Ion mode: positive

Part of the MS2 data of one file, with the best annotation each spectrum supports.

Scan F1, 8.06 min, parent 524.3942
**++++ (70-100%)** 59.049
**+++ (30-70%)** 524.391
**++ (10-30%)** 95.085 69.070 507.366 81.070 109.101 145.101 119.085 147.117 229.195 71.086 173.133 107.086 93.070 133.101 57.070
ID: Ion formula C30H54NO6+; adduct and structure open.
Peak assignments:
- 57.070: C4H9+
- 59.049: C3H7O+
- 69.070: C5H9+
- 71.086: C5H11+
- 81.070: C6H9+
- 93.070: C7H9+
- 95.085: C7H11+
- 107.086: C8H11+
- 109.101: C8H13+
- 119.085: C9H11+
- 133.101: C10H13+
- 145.101: C11H13+
- 147.117: C11H15+
- 173.133: C13H17+
- 229.195: C17H25+
- 524.391: C30H54NO6+ precursor

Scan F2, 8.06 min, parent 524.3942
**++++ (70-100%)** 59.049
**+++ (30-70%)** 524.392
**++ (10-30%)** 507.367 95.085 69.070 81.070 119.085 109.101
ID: Ion formula C30H54NO6+; adduct and structure open.
Peak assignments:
- 59.049: C3H7O+
- 69.070: C5H9+
- 81.070: C6H9+
- 95.085: C7H11+
- 109.101: C8H13+
- 119.085: C9H11+
- 507.367: C30H51O6+ loss of NH3
- 524.392: C30H54NO6+ precursor

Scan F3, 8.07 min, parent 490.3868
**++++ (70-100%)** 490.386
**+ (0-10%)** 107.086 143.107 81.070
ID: Ion formula C28H53NNaO4+; adduct and structure open. Another ion of the same compound would help confirm this.
Peak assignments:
- 81.070: C6H9+
- 107.086: C8H11+
- 143.107: C8H15O2+
- 490.386: C28H53NNaO4+ precursor

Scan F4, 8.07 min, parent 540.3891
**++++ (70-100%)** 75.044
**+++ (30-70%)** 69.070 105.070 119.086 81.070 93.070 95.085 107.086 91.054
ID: Formula only (level 4): ion C30H54NO7+; adduct uncertain.
Peak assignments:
- 69.070: C5H9+
- 75.044: C3H7O2+
- 81.070: C6H9+
- 91.054: C7H7+
- 93.070: C7H9+
- 95.085: C7H11+
- 105.070: C8H9+
- 107.086: C8H11+
- 119.086: C9H11+

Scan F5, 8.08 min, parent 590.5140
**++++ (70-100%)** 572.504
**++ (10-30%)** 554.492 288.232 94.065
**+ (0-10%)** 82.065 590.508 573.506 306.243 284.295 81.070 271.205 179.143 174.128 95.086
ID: Ion formula C37H68NO4+; adduct and structure open.
Peak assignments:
- 81.070: C6H9+
- 82.065: C5H8N+
- 94.065: C6H8N+
- 179.143: C12H19O+
- 271.205: C19H27O+
- 284.295: C18H38NO+
- 288.232: C19H30NO+
- 306.243: C19H32NO2+
- 554.492: C37H64NO2+ loss of 2 H2O
- 572.504: C37H66NO3+ loss of H2O
- 590.508: C37H68NO4+ precursor

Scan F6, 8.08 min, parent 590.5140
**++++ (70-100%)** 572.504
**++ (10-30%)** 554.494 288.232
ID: Likely formula C37H67NO4 ([M+H]+, ion C37H68NO4+).
Peak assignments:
- 288.232: C19H30NO+
- 554.494: C37H64NO2+ loss of 2 H2O
- 572.504: C37H66NO3+ loss of H2O

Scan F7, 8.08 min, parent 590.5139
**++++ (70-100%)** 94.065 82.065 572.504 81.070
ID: Ion formula C37H68NO4+; adduct and structure open.
Peak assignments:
- 81.070: C6H9+
- 82.065: C5H8N+
- 94.065: C6H8N+
- 572.504: C37H66NO3+ loss of H2O

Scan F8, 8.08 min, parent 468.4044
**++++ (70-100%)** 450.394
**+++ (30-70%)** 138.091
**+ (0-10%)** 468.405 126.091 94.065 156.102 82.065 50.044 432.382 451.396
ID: Best ion formula, uncertain: C28H54NO4+.
Peak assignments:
- 82.065: C5H8N+
- 94.065: C6H8N+
- 126.091: C7H12NO+
- 138.091: C8H12NO+
- 156.102: C8H14NO2+
- 450.394: C28H52NO3+ loss of H2O
- 468.405: C28H54NO4+ precursor

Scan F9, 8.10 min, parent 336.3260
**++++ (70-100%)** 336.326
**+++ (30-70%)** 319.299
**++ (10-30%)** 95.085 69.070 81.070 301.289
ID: Ion formula C22H42NO+; adduct and structure open.
Peak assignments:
- 69.070: C5H9+
- 81.070: C6H9+
- 95.085: C7H11+
- 301.289: C22H37+ loss of H2O + NH3
- 319.299: C22H39O+ loss of NH3
- 336.326: C22H42NO+ precursor

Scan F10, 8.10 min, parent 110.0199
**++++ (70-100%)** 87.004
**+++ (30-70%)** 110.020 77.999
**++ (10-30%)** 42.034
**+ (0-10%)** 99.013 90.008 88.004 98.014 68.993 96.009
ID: No annotation.

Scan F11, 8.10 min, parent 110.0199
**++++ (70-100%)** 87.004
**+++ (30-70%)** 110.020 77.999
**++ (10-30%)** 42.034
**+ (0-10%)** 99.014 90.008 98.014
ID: No confident match or formula.

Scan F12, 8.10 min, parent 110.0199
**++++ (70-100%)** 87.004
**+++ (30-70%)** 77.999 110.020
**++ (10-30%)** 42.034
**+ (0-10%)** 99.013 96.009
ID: Unassigned.

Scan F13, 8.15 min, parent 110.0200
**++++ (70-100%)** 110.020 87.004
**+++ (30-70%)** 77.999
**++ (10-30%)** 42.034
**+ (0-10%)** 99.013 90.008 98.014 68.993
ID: Not annotated.

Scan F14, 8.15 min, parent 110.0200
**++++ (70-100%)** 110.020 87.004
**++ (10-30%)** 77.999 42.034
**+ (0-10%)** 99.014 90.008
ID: Unassigned.

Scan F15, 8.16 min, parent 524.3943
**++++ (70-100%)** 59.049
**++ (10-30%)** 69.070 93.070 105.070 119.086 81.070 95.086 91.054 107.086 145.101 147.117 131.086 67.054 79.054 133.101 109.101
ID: Ion formula C30H54NO6+; adduct and structure open.
Peak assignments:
- 59.049: C3H7O+
- 67.054: C5H7+
- 69.070: C5H9+
- 79.054: C6H7+
- 81.070: C6H9+
- 91.054: C7H7+
- 93.070: C7H9+
- 95.086: C7H11+
- 105.070: C8H9+
- 107.086: C8H11+
- 109.101: C8H13+
- 119.086: C9H11+
- 131.086: C10H11+
- 133.101: C10H13+
- 145.101: C11H13+
- 147.117: C11H15+

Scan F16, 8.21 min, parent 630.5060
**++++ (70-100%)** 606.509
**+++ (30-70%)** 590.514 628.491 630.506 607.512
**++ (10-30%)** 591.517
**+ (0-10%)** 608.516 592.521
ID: Unknown.

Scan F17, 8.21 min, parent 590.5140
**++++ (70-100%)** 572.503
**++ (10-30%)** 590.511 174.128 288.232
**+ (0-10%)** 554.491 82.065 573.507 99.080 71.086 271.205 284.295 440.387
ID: Ion formula C37H68NO4+; adduct and structure open.
Peak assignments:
- 71.086: C5H11+
- 82.065: C5H8N+
- 99.080: C6H11O+
- 174.128: C12H16N+
- 271.205: C19H27O+
- 284.295: C18H38NO+
- 288.232: C19H30NO+
- 572.503: C37H66NO3+ loss of H2O
- 590.511: C37H68NO4+ precursor

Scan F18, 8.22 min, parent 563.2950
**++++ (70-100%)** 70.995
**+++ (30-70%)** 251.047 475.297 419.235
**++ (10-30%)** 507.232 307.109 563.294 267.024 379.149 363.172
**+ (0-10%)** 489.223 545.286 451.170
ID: No confident match or formula.
